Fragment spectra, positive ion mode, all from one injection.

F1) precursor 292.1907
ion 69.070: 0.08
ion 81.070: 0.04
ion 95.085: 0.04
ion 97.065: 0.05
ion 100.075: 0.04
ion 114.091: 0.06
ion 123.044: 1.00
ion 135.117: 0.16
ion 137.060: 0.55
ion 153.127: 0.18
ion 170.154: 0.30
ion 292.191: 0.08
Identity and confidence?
Ion C17H26NO3+, likely [M+H]+ of C17H25NO3; structure open. Retention time: 8.4 min.
Structure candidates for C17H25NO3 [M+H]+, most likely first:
N-[(4-hydroxy-3-methoxyphenyl)methyl]non-6-enamide, CCC=CCCCCC(=O)NCc1ccc(O)c(OC)c1, p=0.17
Norcapsaicin, COc1cc(CNC(=O)CCCC=CC(C)C)ccc1O, p=0.06
N-[(3,4-dihydroxyphenyl)methyl]-8-methylnon-6-enamide, CC(C)C=CCCCCC(=O)NCc1ccc(O)c(O)c1, p=0.04
none of these, p=0.73
Peaks:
292.191 = precursor
170.154 = C10H20NO+
153.127 = C10H17O+
137.060 = C8H9O2+
135.117 = C10H15+
123.044 = C7H7O2+
114.091 = C6H12NO+
100.075 = C5H10NO+
97.065 = C6H9O+
95.085 = C7H11+
81.070 = C6H9+
69.070 = C5H9+

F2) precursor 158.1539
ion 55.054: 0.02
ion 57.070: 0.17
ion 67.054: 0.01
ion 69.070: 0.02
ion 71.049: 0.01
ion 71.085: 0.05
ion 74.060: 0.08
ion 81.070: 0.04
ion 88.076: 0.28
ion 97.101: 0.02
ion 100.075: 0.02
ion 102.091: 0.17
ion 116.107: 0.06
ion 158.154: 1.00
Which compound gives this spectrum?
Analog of Perlargonic acid (CCCCCCCCC(=O)O); mass difference -0.9840, +HN -O. So [M+H]+ of C9H19NO. Likely change: O replaced by NH (such as acid to amide). The formula is firmer than the structure. Retention time: 8.8 min.
Peaks:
158.154 = precursor
116.107 = C6H14NO+
102.091 = C5H12NO+
100.075 = C5H10NO+
97.101 = C7H13+
88.076 = C4H10NO+
81.070 = C6H9+
74.060 = C3H8NO+
71.085 = C5H11+
71.049 = C4H7O+
69.070 = C5H9+
67.054 = C5H7+
57.070 = C4H9+

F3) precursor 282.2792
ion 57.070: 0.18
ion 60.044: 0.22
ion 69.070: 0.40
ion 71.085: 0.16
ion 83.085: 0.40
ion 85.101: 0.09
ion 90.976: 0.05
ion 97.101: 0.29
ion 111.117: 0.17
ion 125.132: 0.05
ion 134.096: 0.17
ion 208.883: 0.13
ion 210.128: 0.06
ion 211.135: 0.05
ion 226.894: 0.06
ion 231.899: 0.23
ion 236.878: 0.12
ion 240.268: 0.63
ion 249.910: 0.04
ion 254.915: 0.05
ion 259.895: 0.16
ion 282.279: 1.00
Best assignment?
The ion is C18H36NO+. Retention time: 8.7 min.
Structure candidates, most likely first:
CCCCCCC=CCCCCCCCCNC(C)=O as [M+H]+ (in silico), p=0.09
N-[(2S,3R)-3-hydroxyhexadecan-2-yl]acetamide, CCCCCCCCCCCCCC(O)C(C)NC(C)=O as [M+H-H2O]+, p=0.03
none of these, p=0.88
Peaks:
282.279 = precursor
240.268 = C16H34N+
125.132 = C9H17+
111.117 = C8H15+
97.101 = C7H13+
85.101 = C6H13+
83.085 = C6H11+
71.085 = C5H11+
69.070 = C5H9+
60.044 = C2H6NO+
57.070 = C4H9+

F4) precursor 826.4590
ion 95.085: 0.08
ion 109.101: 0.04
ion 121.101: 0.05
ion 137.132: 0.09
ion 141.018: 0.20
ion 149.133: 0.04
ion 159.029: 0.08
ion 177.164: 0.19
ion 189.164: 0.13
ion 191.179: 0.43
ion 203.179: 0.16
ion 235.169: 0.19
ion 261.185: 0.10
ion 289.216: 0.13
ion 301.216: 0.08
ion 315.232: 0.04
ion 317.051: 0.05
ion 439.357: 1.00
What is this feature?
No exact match. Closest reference: Zingibroside R1, CC1(C)CCC2(C(=O)O)CCC3(C)C(=CCC4C5(C)CCC(OC6OC(C(=O)O)C(O)C(O)C6OC6OC(CO)C(O)C(O)C6O)C(C)(C)C5CCC43C)C2C1 ([M+NH4]+ 812.4791), shifted by +13.9793 (+O -H2). Formula C42H64O15, [M+NH4]+. Treat the relationship as a lead only. Retention time: 8.4 min.
Peaks:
439.357 = C30H47O2+
261.185 = C17H25O2+
235.169 = C15H23O2+
203.179 = C15H23+
191.179 = C14H23+
189.164 = C14H21+
177.164 = C13H21+
159.029 = C6H7O5+
149.133 = C11H17+
141.018 = C6H5O4+
137.132 = C10H17+
121.101 = C9H13+
109.101 = C8H13+
95.085 = C7H11+

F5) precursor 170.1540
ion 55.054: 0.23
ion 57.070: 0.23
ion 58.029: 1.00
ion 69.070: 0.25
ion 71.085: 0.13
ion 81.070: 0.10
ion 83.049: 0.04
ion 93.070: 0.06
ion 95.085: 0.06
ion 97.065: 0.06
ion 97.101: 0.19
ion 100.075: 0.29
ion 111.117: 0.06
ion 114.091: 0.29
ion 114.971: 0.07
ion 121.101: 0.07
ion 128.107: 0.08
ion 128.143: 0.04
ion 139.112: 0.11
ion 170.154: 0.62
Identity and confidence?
The ion is C10H20NO+. Retention time: 8.8 min.
Peaks:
170.154 = precursor
139.112 = C9H15O+
128.143 = C8H18N+
128.107 = C7H14NO+
121.101 = C9H13+
114.091 = C6H12NO+
111.117 = C8H15+
100.075 = C5H10NO+
97.101 = C7H13+
97.065 = C6H9O+
95.085 = C7H11+
93.070 = C7H9+
83.049 = C5H7O+
81.070 = C6H9+
71.085 = C5H11+
69.070 = C5H9+
58.029 = C2H4NO+
57.070 = C4H9+
55.054 = C4H7+

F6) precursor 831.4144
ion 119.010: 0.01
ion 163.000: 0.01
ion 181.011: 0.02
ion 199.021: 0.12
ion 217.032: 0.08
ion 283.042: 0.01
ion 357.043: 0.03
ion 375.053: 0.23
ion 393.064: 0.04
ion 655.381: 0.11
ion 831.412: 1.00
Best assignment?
Ion C42H64NaO15+, likely [M+Na]+ of C42H64O15; structure open. Retention time: 8.4 min.
Structure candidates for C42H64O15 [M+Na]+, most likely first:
Oleanane -2H, +1O, 1COOH, O-HexA-HexA, CC1(C(=O)O)CCC2(C)CCC3(C)C(=CCC4C5(C)CCC(OC6OC(C(=O)O)C(O)C(O)C6OC6OC(C(=O)O)C(O)C(O)C6O)C(C)(C)C5CCC43C)C2C1, p=0.10
none of these, p=0.90
Peaks:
831.412 = precursor
655.381 = C36H56NaO9+
393.064 = C12H18NaO13+
375.053 = C12H16NaO12+
357.043 = C12H14NaO11+
283.042 = C10H12NaO8+
217.032 = C6H10NaO7+
199.021 = C6H8NaO6+
181.011 = C6H6NaO5+
163.000 = C6H4NaO4+
119.010 = C5H4NaO2+

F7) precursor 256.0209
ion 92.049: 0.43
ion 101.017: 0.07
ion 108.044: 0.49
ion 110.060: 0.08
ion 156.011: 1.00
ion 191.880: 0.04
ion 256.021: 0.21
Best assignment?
The ion is C9H10N3O2S2+. Retention time: 8.3 min.
Peaks:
256.021 = precursor
156.011 = C6H6NO2S+
110.060 = C6H8NO+
108.044 = C6H6NO+
101.017 = C3H5N2S+
92.049 = C6H6N+

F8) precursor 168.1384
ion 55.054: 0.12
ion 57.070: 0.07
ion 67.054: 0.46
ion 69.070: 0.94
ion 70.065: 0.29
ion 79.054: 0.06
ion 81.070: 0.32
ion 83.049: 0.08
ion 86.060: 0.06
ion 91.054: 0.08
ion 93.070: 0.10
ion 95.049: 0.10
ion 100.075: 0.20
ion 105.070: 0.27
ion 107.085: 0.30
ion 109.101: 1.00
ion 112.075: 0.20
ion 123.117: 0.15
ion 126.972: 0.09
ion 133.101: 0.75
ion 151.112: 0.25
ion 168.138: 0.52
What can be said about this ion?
Level 3: related to the [M+H-H2O]+ ion of 3-hydroxy-4-decenoic acid, CCCCCC=CC(O)CC(=O)O, with +HN -O (-0.9840 Da). That gives C10H18NO+. Reads as O replaced by NH (such as acid to amide). The scaffold is a hypothesis. Retention time: 8.6 min.
Peaks:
168.138 = precursor
151.112 = C10H15O+
133.101 = C10H13+
123.117 = C9H15+
112.075 = C6H10NO+
109.101 = C8H13+
107.085 = C8H11+
105.070 = C8H9+
100.075 = C5H10NO+
95.049 = C6H7O+
93.070 = C7H9+
91.054 = C7H7+
83.049 = C5H7O+
81.070 = C6H9+
79.054 = C6H7+
70.065 = C4H8N+
69.070 = C5H9+
67.054 = C5H7+
57.070 = C4H9+
55.054 = C4H7+

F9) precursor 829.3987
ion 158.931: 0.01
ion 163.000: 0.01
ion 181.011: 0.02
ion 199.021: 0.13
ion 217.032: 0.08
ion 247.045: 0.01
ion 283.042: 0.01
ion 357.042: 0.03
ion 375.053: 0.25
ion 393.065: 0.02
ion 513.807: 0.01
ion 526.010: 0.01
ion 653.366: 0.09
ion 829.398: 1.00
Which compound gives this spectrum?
Ion C42H62NaO15+, likely [M+Na]+ of C42H62O15; structure open. Retention time: 8.3 min.
Structure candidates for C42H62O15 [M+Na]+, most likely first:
Licorice saponin C2, CC1(C(=O)O)CCC2(C)CCC3(C)C(=C2C1)C=CC1C2(C)CCC(OC4OC(C(=O)O)C(O)C(O)C4OC4OC(C(=O)O)C(O)C(O)C4O)C(C)(C)C2CCC13C, p=0.33
Uralsaponin W, CC1(C=O)CCC2(C)CCC3(C)C(=CC(=O)C4C5(C)CCC(OC6OC(C(=O)O)C(O)C(O)C6OC6OC(C(=O)O)C(O)C(O)C6O)C(C)(C)C5CCC43C)C2C1, p=0.09
CC1(C(=O)O)CCC2(C)CCC3(C)C(=C2C1)C=CC1C2(C)CC(OC4OC(C(=O)O)C(O)C(O)C4OC4OC(C(=O)O)C(O)C(O)C4O)CC(C)(C)C2CCC13C, p=0.05
none of these, p=0.53
Peaks:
829.398 = precursor
653.366 = C36H54NaO9+
393.065 = C14H17O13+
375.053 = C12H16NaO12+
357.042 = C12H14NaO11+
283.042 = C10H12NaO8+
247.045 = C9H11O8+
217.032 = C6H10NaO7+
199.021 = C6H8NaO6+
181.011 = C6H6NaO5+
163.000 = C6H4NaO4+

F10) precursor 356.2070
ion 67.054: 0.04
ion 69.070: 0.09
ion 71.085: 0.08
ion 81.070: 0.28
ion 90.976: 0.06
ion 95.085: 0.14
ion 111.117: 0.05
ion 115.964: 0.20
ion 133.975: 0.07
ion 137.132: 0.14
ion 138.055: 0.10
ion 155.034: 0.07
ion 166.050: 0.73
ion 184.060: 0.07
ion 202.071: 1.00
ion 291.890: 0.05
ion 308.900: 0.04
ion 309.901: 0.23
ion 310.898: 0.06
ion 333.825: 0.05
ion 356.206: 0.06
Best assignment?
The ion is C18H30NO6+. Another ion of the same compound would help confirm this. Retention time: 8.7 min.
Peaks:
356.206 = precursor
202.071 = C8H12NO5+
184.060 = C8H10NO4+
166.050 = C8H8NO3+
155.034 = C7H7O4+
138.055 = C7H8NO2+
137.132 = C10H17+
111.117 = C8H15+
95.085 = C7H11+
81.070 = C6H9+
71.085 = C5H11+
69.070 = C5H9+
67.054 = C5H7+

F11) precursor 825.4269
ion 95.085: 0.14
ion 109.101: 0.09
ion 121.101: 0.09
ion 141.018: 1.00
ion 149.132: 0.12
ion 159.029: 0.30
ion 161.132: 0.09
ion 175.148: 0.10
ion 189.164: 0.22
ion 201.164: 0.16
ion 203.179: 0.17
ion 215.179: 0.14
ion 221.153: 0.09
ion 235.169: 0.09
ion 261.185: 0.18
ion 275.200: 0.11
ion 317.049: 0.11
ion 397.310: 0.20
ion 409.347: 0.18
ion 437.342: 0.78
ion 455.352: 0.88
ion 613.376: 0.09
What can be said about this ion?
Ion C42H65O16+, likely [M+H]+ of C42H64O16; structure open. Likely class: Prenol lipids. Retention time: 8.7 min.
Peaks:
455.352 = C30H47O3+
437.342 = C30H45O2+
409.347 = C29H45O+
397.310 = C27H41O2+
317.049 = C12H13O10+
275.200 = C18H27O2+
261.185 = C17H25O2+
235.169 = C15H23O2+
221.153 = C14H21O2+
215.179 = C16H23+
203.179 = C15H23+
201.164 = C15H21+
189.164 = C14H21+
175.148 = C13H19+
161.132 = C12H17+
159.029 = C6H7O5+
149.132 = C11H17+
141.018 = C6H5O4+
121.101 = C9H13+
109.101 = C8H13+
95.085 = C7H11+

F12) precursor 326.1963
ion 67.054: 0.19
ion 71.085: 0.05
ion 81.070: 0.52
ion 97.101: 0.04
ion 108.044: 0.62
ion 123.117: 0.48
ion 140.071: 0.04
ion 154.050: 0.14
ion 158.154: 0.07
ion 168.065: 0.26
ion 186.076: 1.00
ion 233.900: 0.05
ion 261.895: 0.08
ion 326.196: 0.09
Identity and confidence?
The ion is C17H28NO5+. Retention time: 8.7 min.
Peaks:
326.196 = precursor
186.076 = C8H12NO4+
168.065 = C8H10NO3+
158.154 = C9H20NO+
154.050 = C7H8NO3+
140.071 = C7H10NO2+
123.117 = C9H15+
108.044 = C6H6NO+
97.101 = C7H13+
81.070 = C6H9+
71.085 = C5H11+
67.054 = C5H7+

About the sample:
MS platform: Orbitrap Fusion Lumos
This injection: run type: pooled QC; method: positive mode, MS2, Orbitrap Fusion Lumos
Project: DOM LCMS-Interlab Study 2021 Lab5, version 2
